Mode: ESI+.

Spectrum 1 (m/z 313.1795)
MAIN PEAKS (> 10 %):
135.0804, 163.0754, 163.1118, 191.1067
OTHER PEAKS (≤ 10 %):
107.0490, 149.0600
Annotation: Ion formula C20H25O3+; adduct and structure open. Estimated probability 1.00. RT = 14.1 min.
Assigned peaks: 191.1067 = C12H15O2+ | 163.1118 = C11H15O+ | 163.0754 = C10H11O2+ | 149.0600 = C9H9O2+ | 135.0804 = C9H11O+ | 107.0490 = C7H7O+

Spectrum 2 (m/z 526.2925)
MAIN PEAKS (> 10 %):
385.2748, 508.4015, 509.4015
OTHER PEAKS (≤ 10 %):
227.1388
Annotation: lysophosphatidylethanolamine; LPE 22:6; C27H44NO7P; [M+H]+. RT = 15.4 min.
Assigned peaks: 385.2748 = C25H37O3+

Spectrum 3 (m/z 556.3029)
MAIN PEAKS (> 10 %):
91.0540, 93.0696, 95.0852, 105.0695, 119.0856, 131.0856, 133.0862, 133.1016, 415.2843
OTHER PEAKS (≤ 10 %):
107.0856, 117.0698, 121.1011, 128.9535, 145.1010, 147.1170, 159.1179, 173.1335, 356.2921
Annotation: Ion formula C28H47NO8P+; adduct and structure open. Estimated probability 0.99. RT = 17.8 min.
Assigned peaks: 415.2843 = C26H39O4+ | 173.1335 = C13H17+ | 159.1179 = C12H15+ | 147.1170 = C11H15+ | 145.1010 = C11H13+ | 133.1016 = C10H13+ | 131.0856 = C10H11+ | 121.1011 = C9H13+ | 119.0856 = C9H11+ | 117.0698 = C9H9+ | 107.0856 = C8H11+ | 105.0695 = C8H9+ | 95.0852 = C7H11+ | 93.0696 = C7H9+ | 91.0540 = C7H7+

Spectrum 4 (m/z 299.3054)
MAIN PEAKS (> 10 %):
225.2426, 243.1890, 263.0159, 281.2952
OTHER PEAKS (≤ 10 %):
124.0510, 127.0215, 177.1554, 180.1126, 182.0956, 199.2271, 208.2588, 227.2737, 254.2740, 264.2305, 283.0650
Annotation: Ion formula C18H39N2O+; adduct and structure open. Estimated probability 0.96. RT = 19.6 min.
Assigned peaks: 281.2952 = C18H37N2+ loss of H2O | 227.2737 = C16H35+ loss of C2H4N2O

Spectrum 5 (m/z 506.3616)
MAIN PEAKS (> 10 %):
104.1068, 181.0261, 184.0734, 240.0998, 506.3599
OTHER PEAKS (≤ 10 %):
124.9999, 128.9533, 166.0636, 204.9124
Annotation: [M+H]+ of LPC O-18:2, C26H52NO6P. Estimated probability 0.92. RT = 21.9 min.
Assigned peaks: 506.3599 = C26H53NO6P+ (precursor) | 240.0998 = C8H19NO5P+ | 184.0734 = C5H15NO4P+ | 181.0261 = C5H10O5P+ | 124.9999 = C2H6O4P+ | 104.1068 = C5H14NO+

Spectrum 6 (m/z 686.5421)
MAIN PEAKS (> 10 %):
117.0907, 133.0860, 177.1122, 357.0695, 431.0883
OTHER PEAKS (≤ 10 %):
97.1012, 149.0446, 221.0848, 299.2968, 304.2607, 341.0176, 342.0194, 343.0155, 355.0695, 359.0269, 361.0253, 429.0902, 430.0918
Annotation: Likely formula C35H72O11 ([M+NH4]+, ion C35H76NO11+). Estimated probability 0.93. RT = 24.2 min.
Chance of each structure for C35H72O11 [M+NH4]+: CCCCCCCCCCCCCCCOCCOCCOCCOCCOCCOCCOCCOCCOCCOCCO: 0.44 | none of these: 0.56
Assigned peaks: 177.1122 = C8H17O4+ | 149.0446 = C5H9O5+ | 133.0860 = C6H13O3+ | 117.0907 = C6H13O2+ | 97.1012 = C7H13+

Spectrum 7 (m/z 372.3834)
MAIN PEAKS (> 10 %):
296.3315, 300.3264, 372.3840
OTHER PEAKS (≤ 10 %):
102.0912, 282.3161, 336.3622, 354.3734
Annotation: Likely formula C23H49NO2 ([M+H]+, ion C23H50NO2+). Estimated probability 0.72. RT = 29.2 min.
Assigned peaks: 372.3840 = C23H50NO2+ (precursor) | 354.3734 = C23H48NO+ loss of H2O | 300.3264 = C19H42NO+ loss of C4H8O | 296.3315 = C20H42N+ loss of C3H8O2 | 282.3161 = C19H40N+ loss of C4H10O2 | 102.0912 = C5H12NO+

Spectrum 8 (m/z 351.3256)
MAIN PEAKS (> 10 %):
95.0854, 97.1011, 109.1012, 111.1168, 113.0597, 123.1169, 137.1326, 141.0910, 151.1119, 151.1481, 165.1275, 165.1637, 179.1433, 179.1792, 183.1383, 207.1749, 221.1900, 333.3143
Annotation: Ion formula C23H43O2+; adduct and structure open. Estimated probability 0.98. RT = 33.9 min.
Assigned peaks: 333.3143 = C23H41O+ loss of H2O | 221.1900 = C15H25O+ | 207.1749 = C14H23O+ | 183.1383 = C11H19O2+ | 179.1792 = C13H23+ | 179.1433 = C12H19O+ | 165.1637 = C12H21+ | 165.1275 = C11H17O+ | 151.1481 = C11H19+ | 151.1119 = C10H15O+ | 141.0910 = C8H13O2+ | 137.1326 = C10H17+ | 123.1169 = C9H15+ | 113.0597 = C6H9O2+ | 111.1168 = C8H15+ | 109.1012 = C8H13+ | 97.1011 = C7H13+ | 95.0854 = C7H11+

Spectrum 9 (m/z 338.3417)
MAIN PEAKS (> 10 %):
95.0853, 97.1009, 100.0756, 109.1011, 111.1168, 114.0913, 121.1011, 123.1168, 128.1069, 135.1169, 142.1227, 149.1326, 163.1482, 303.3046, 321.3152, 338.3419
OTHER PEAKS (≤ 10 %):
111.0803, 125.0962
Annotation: [M+H]+ of FA 22:1 amide, C22H43NO. Estimated probability 0.98. RT = 38.5 min.
Assigned peaks: 338.3419 = C22H44NO+ (precursor) | 321.3152 = C22H41O+ loss of NH3 | 303.3046 = C22H39+ loss of H2O + NH3 | 163.1482 = C12H19+ | 149.1326 = C11H17+ | 142.1227 = C8H16NO+ | 135.1169 = C10H15+ | 128.1069 = C7H14NO+ | 125.0962 = C8H13O+ | 123.1168 = C9H15+ | 121.1011 = C9H13+ | 114.0913 = C6H12NO+ | 111.1168 = C8H15+ | 111.0803 = C7H11O+ | 109.1011 = C8H13+ | 100.0756 = C5H10NO+ | 97.1009 = C7H13+ | 95.0853 = C7H11+

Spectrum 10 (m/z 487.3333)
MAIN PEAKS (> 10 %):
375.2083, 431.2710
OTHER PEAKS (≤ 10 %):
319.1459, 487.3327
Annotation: Likely formula C30H47O3P ([M+H]+, ion C30H48O3P+). Estimated probability 0.97. RT = 40.1 min.
Assigned peaks: 487.3327 = C30H48O3P+ (precursor) | 431.2710 = C26H40O3P+ loss of C4H8 | 375.2083 = C22H32O3P+ | 319.1459 = C18H24O3P+

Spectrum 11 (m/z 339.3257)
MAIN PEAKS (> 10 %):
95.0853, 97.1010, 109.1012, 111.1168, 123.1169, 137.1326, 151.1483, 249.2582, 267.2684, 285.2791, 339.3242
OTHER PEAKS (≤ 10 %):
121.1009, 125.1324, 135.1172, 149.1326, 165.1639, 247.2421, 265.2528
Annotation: Ion formula C22H43O2+; adduct and structure open. Estimated probability 0.98. RT = 40.6 min.
Assigned peaks: 339.3242 = C22H43O2+ (precursor) | 285.2791 = C18H37O2+ loss of C4H6 | 267.2684 = C18H35O+ loss of C4H8O | 265.2528 = C18H33O+ loss of C4H10O | 249.2582 = C18H33+ loss of C4H10O2 | 165.1639 = C12H21+ | 151.1483 = C11H19+ | 149.1326 = C11H17+ | 137.1326 = C10H17+ | 135.1172 = C10H15+ | 125.1324 = C9H17+ | 123.1169 = C9H15+ | 121.1009 = C9H13+ | 111.1168 = C8H15+ | 109.1012 = C8H13+ | 97.1010 = C7H13+ | 95.0853 = C7H11+

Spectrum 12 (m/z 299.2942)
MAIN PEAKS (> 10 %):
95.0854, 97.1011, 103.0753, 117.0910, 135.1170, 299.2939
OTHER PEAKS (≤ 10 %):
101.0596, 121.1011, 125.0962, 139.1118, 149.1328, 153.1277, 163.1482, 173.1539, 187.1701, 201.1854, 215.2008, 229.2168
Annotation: Ion formula C19H39O2+; adduct and structure open. Estimated probability 1.00. RT = 45.4 min.
Assigned peaks: 299.2939 = C19H39O2+ (precursor) | 229.2168 = C14H29O2+ loss of C5H10 | 215.2008 = C13H27O2+ loss of C6H12 | 201.1854 = C12H25O2+ loss of C7H14 | 187.1701 = C11H23O2+ | 173.1539 = C10H21O2+ | 163.1482 = C12H19+ | 153.1277 = C10H17O+ | 149.1328 = C11H17+ | 139.1118 = C9H15O+ | 135.1170 = C10H15+ | 125.0962 = C8H13O+ | 121.1011 = C9H13+ | 117.0910 = C6H13O2+ | 103.0753 = C5H11O2+ | 101.0596 = C5H9O2+ | 97.1011 = C7H13+ | 95.0854 = C7H11+

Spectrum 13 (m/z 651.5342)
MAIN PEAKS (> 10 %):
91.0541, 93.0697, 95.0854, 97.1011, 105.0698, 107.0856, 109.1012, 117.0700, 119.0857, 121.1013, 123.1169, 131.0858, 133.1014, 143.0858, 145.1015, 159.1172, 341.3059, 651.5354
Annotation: Ion formula C43H71O4+; adduct and structure open. Estimated probability 0.97. RT = 49.0 min.
Assigned peaks: 651.5354 = C43H71O4+ (precursor) | 341.3059 = C21H41O3+ | 159.1172 = C12H15+ | 145.1015 = C11H13+ | 143.0858 = C11H11+ | 133.1014 = C10H13+ | 131.0858 = C10H11+ | 123.1169 = C9H15+ | 121.1013 = C9H13+ | 119.0857 = C9H11+ | 117.0700 = C9H9+ | 109.1012 = C8H13+ | 107.0856 = C8H11+ | 105.0698 = C8H9+ | 97.1011 = C7H13+ | 95.0854 = C7H11+ | 93.0697 = C7H9+ | 91.0541 = C7H7+

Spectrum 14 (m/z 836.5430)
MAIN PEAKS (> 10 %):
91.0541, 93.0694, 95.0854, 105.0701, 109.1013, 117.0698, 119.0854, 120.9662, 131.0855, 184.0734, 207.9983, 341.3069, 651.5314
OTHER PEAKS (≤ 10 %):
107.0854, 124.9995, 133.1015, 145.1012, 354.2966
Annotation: [M+H]+ of PS 40:6, C46H78NO10P. Estimated probability 0.95. RT = 51.1 min.
Assigned peaks: 341.3069 = C24H39N+• | 184.0734 = C5H15NO4P+ | 145.1012 = C11H13+ | 133.1015 = C10H13+ | 131.0855 = C10H11+ | 124.9995 = C2H6O4P+ | 119.0854 = C9H11+ | 117.0698 = C9H9+ | 109.1013 = C8H13+ | 107.0854 = C8H11+ | 105.0701 = C8H9+ | 95.0854 = C7H11+ | 93.0694 = C7H9+ | 91.0541 = C7H7+

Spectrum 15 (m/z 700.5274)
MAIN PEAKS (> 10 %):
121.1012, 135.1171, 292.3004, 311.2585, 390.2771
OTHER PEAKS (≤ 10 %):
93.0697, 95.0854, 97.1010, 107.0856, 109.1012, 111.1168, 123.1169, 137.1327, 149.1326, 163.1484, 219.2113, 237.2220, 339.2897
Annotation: [M+H]+ of PE O-34:3, C39H74NO7P. Estimated probability 0.90. RT = 55.3 min.
Assigned peaks: 390.2771 = C20H41NO4P+ | 339.2897 = C21H39O3+ | 311.2585 = C19H35O3+ | 292.3004 = C20H38N+ | 237.2220 = C16H29O+ | 219.2113 = C16H27+ | 149.1326 = C11H17+ | 135.1171 = C10H15+ | 123.1169 = C9H15+ | 121.1012 = C9H13+ | 109.1012 = C8H13+ | 107.0856 = C8H11+ | 97.1010 = C7H13+ | 95.0854 = C7H11+

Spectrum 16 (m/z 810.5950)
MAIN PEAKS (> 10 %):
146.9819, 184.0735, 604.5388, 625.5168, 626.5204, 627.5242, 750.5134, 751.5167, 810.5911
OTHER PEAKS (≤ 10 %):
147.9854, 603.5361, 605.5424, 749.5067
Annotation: Likely formula C46H84NO8P ([M+H]+, ion C46H85NO8P+). Class: Glycerophospholipids. Estimated probability 0.98. RT = 56.2 min.
Assigned peaks: 603.5361 = C39H71O4+ | 184.0735 = C5H15NO4P+

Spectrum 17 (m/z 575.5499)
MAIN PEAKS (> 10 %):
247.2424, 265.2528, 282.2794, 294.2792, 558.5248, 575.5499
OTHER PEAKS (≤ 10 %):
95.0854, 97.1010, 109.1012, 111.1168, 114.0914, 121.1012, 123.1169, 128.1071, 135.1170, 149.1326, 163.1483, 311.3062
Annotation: Likely formula C37H70N2O2 ([M+H]+, ion C37H71N2O2+). Estimated probability 0.97. RT = 60.1 min.
Chance of each structure for C37H70N2O2 [M+H]+: N-[[[(E)-octadec-9-enoyl]amino]methyl]octadec-9-enamide, CCCCCCCCC=CCCCCCCCC(=O)NCNC(=O)CCCCCCCC=CCCCCCCCC: 0.43 | none of these: 0.57
Assigned peaks: 575.5499 = C37H71N2O2+ (precursor) | 558.5248 = C37H68NO2+ loss of NH3 | 311.3062 = C19H39N2O+ | 294.2792 = C19H36NO+ | 282.2794 = C18H36NO+ | 265.2528 = C18H33O+ | 247.2424 = C18H31+ | 163.1483 = C12H19+ | 149.1326 = C11H17+ | 135.1170 = C10H15+ | 128.1071 = C7H14NO+ | 123.1169 = C9H15+ | 121.1012 = C9H13+ | 114.0914 = C6H12NO+ | 111.1168 = C8H15+ | 109.1012 = C8H13+ | 97.1010 = C7H13+ | 95.0854 = C7H11+

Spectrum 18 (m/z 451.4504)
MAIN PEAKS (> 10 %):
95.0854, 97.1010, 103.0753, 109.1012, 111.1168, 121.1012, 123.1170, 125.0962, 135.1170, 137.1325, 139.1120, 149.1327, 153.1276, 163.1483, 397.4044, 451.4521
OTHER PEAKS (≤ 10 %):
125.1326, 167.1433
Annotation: Best ion formula, uncertain: C30H59O2+. This ion alone may not settle the call. Estimated probability 0.59. RT = 61.3 min.
Assigned peaks: 451.4521 = C30H59O2+ (precursor) | 397.4044 = C26H53O2+ loss of C4H6 | 167.1433 = C11H19O+ | 163.1483 = C12H19+ | 153.1276 = C10H17O+ | 149.1327 = C11H17+ | 139.1120 = C9H15O+ | 137.1325 = C10H17+ | 135.1170 = C10H15+ | 125.1326 = C9H17+ | 125.0962 = C8H13O+ | 123.1170 = C9H15+ | 121.1012 = C9H13+ | 111.1168 = C8H15+ | 109.1012 = C8H13+ | 103.0753 = C5H11O2+ | 97.1010 = C7H13+ | 95.0854 = C7H11+

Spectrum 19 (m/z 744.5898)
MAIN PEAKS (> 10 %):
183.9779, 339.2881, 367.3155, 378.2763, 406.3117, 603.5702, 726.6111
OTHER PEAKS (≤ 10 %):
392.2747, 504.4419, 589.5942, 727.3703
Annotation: Best ion formula, uncertain: C42H83NO7P+. RT = 61.6 min.
Assigned peaks: 603.5702 = C40H75O3+ | 589.5942 = C40H77O2+ | 504.4419 = C32H58NO3+ | 406.3117 = C28H40NO+ | 378.2763 = C19H41NO4P+ | 339.2881 = C21H39O3+

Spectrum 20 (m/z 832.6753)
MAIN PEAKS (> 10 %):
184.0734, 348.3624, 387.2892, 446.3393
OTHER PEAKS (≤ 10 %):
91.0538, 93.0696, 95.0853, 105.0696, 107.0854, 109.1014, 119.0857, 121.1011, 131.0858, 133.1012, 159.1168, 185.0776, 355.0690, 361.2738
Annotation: Level 3: PC 39:0 | C47H94NO8P | [M+H]+. RT = 61.7 min.
Assigned peaks: 446.3393 = C24H49NO4P+ | 387.2892 = C25H39O3+ | 361.2738 = C23H37O3+ | 348.3624 = C24H46N+ | 184.0734 = C5H15NO4P+ | 159.1168 = C12H15+ | 133.1012 = C10H13+ | 131.0858 = C10H11+ | 121.1011 = C9H13+ | 119.0857 = C9H11+ | 107.0854 = C8H11+ | 105.0696 = C8H9+ | 95.0853 = C7H11+ | 93.0696 = C7H9+ | 91.0538 = C7H7+

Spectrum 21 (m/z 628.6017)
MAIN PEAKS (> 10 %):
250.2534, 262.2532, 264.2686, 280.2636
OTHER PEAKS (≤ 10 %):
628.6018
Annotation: Ion formula C42H78NO2+; adduct and structure open. Estimated probability 1.00. RT = 62.3 min.
Assigned peaks: 628.6018 = C42H78NO2+ (precursor) | 280.2636 = C18H34NO+ | 264.2686 = C18H34N+ | 262.2532 = C18H32N+ | 250.2534 = C17H32N+

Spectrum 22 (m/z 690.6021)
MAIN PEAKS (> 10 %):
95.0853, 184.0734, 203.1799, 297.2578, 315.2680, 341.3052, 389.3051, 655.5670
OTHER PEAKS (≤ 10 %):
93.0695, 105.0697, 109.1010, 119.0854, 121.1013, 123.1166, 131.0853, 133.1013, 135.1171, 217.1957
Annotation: Fragments are those of a diacylglycerol. Mass fits DG 18:0_22:4, C43H76O5, as [M+NH4]+. RT = 63.3 min.
Assigned peaks: 655.5670 = C43H75O4+ loss of H2O + NH3 | 389.3051 = C25H41O3+ | 341.3052 = C21H41O3+ | 315.2680 = C22H35O+ | 297.2578 = C22H33+ | 217.1957 = C16H25+ | 203.1799 = C15H23+ | 135.1171 = C10H15+ | 133.1013 = C10H13+ | 131.0853 = C10H11+ | 123.1166 = C9H15+ | 121.1013 = C9H13+ | 119.0854 = C9H11+ | 109.1010 = C8H13+ | 105.0697 = C8H9+ | 95.0853 = C7H11+ | 93.0695 = C7H9+

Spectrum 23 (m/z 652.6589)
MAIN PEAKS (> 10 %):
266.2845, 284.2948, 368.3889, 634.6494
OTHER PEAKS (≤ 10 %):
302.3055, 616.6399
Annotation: Likely formula C42H85NO3 ([M+H]+, ion C42H86NO3+). Class: Sphingolipids. Estimated probability 0.99. RT = 64.1 min.
Assigned peaks: 634.6494 = C42H84NO2+ loss of H2O | 616.6399 = C42H82NO+ loss of 2 H2O | 368.3889 = C24H50NO+ | 302.3055 = C18H40NO2+ | 284.2948 = C18H38NO+ | 266.2845 = C18H36N+

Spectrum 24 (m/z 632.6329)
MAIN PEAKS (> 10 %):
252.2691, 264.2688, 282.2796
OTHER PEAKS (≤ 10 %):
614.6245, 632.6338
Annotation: Ion formula C42H82NO2+; adduct and structure open. Estimated probability 1.00. RT = 65.6 min.
Assigned peaks: 632.6338 = C42H82NO2+ (precursor) | 282.2796 = C18H36NO+ | 264.2688 = C18H34N+ | 252.2691 = C17H34N+

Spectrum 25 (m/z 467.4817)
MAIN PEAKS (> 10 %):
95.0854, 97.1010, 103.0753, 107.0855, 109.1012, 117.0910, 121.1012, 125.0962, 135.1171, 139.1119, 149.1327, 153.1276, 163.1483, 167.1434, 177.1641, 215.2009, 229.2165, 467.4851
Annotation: Likely formula C31H62O2 ([M+H]+, ion C31H63O2+). Estimated probability 0.76. RT = 66.7 min.
Chance of each structure for C31H62O2 [M+H]+: Methyl triacontanoate, CCCCCCCCCCCCCCCCCCCCCCCCCCCCCC(=O)OC: 0.12 | none of these: 0.88
Assigned peaks: 467.4851 = C31H63O2+ (precursor) | 229.2165 = C14H29O2+ | 215.2009 = C13H27O2+ | 177.1641 = C13H21+ | 167.1434 = C11H19O+ | 163.1483 = C12H19+ | 153.1276 = C10H17O+ | 149.1327 = C11H17+ | 139.1119 = C9H15O+ | 135.1171 = C10H15+ | 125.0962 = C8H13O+ | 121.1012 = C9H13+ | 117.0910 = C6H13O2+ | 109.1012 = C8H13+ | 107.0855 = C8H11+ | 103.0753 = C5H11O2+ | 97.1010 = C7H13+ | 95.0854 = C7H11+

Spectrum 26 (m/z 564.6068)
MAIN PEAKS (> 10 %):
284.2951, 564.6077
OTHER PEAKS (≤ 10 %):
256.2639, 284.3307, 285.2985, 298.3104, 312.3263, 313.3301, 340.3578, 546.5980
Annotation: Likely formula C38H77NO ([M+H]+, ion C38H78NO+). Estimated probability 0.96. RT = 66.9 min.
Chance of each structure for C38H77NO [M+H]+: N-octadecylicosanamide, CCCCCCCCCCCCCCCCCCCC(=O)NCCCCCCCCCCCCCCCCCC: 0.28 | CCCCCCCCCCCCCCCCCCCCNC(=O)CCCCCCCCCCCCCCCCC (in silico): 0.08 | N-docosylhexadecanamide, CCCCCCCCCCCCCCCCCCCCCCNC(=O)CCCCCCCCCCCCCCC: 0.07 | none of these: 0.57
Assigned peaks: 564.6077 = C38H78NO+ (precursor) | 546.5980 = C38H76N+ loss of H2O | 340.3578 = C22H46NO+ | 312.3263 = C20H42NO+ | 298.3104 = C19H40NO+ | 284.3307 = C19H42N+ | 284.2951 = C18H38NO+ | 256.2639 = C16H34NO+

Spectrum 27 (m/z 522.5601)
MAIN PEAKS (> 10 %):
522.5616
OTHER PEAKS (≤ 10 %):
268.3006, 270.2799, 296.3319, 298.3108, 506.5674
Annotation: Ion C35H72NO+; neutral C35H71NO, RDBE 1; structure open. RT = 67.5 min.
Assigned peaks: 522.5616 = C35H72NO+ (precursor) | 298.3108 = C19H40NO+ | 296.3319 = C20H42N+ | 270.2799 = C17H36NO+ | 268.3006 = C18H38N+

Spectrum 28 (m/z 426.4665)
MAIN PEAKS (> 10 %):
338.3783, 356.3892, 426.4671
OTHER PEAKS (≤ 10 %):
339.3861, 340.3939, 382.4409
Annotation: Ion formula C28H60NO+; adduct and structure open. Estimated probability 0.98. RT = 68.1 min.
Assigned peaks: 426.4671 = C28H60NO+ (precursor) | 356.3892 = C23H50NO+ loss of C5H10 | 340.3939 = C23H50N+ loss of C5H10O | 338.3783 = C23H48N+ loss of C5H12O

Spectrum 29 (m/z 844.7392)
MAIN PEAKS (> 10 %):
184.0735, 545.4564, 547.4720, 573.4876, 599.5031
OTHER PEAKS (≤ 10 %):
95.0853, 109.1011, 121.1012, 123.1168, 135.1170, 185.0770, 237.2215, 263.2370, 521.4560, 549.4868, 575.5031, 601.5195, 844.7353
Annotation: triacylglycerol; TG 50:4; C53H94O6; [M+NH4]+. RT = 69.0 min.
Assigned peaks: 844.7353 = C53H98NO6+ (precursor) | 601.5195 = C39H69O4+ | 599.5031 = C39H67O4+ | 575.5031 = C37H67O4+ | 573.4876 = C37H65O4+ | 549.4868 = C35H65O4+ | 547.4720 = C35H63O4+ | 545.4564 = C35H61O4+ | 521.4560 = C33H61O4+ | 263.2370 = C18H31O+ | 237.2215 = C16H29O+ | 135.1170 = C10H15+ | 123.1168 = C9H15+ | 121.1012 = C9H13+ | 109.1011 = C8H13+ | 95.0853 = C7H11+

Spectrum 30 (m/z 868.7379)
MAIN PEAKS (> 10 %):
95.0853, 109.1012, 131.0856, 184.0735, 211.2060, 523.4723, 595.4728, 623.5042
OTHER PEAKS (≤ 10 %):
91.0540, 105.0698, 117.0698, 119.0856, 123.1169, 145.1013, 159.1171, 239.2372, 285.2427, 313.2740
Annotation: triacylglycerol; TG 52:6; C55H94O6; [M+NH4]+. RT = 69.2 min.
Assigned peaks: 623.5042 = C41H67O4+ | 595.4728 = C39H63O4+ | 523.4723 = C33H63O4+ | 313.2740 = C19H37O3+ | 285.2427 = C17H33O3+ | 239.2372 = C16H31O+ | 211.2060 = C14H27O+ | 159.1171 = C12H15+ | 145.1013 = C11H13+ | 131.0856 = C10H11+ | 123.1169 = C9H15+ | 119.0856 = C9H11+ | 117.0698 = C9H9+ | 109.1012 = C8H13+ | 105.0698 = C8H9+ | 95.0853 = C7H11+ | 91.0540 = C7H7+

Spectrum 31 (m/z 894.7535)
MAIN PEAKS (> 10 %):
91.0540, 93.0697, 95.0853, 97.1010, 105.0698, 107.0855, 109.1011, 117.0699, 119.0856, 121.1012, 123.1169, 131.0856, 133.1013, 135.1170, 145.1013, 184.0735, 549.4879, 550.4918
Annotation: Likely formula C57H96O6 ([M+NH4]+, ion C57H100NO6+). Class: Glycerolipids. Estimated probability 0.96. RT = 69.2 min.
Assigned peaks: 549.4879 = C35H65O4+ | 184.0735 = C9H12O4+• | 145.1013 = C11H13+ | 135.1170 = C10H15+ | 133.1013 = C10H13+ | 131.0856 = C10H11+ | 123.1169 = C9H15+ | 121.1012 = C9H13+ | 119.0856 = C9H11+ | 117.0699 = C9H9+ | 109.1011 = C8H13+ | 107.0855 = C8H11+ | 105.0698 = C8H9+ | 97.1010 = C7H13+ | 95.0853 = C7H11+ | 93.0697 = C7H9+ | 91.0540 = C7H7+

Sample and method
Species: Homo sapiens
Mass spectrometer: LTQ Orbitrap Velos
Sample: material: Calu-3 2B4 cells; treatment: MERS-CoV delta16 mutant infection; method: lipidomics, positive mode; time: 18 hours
Title: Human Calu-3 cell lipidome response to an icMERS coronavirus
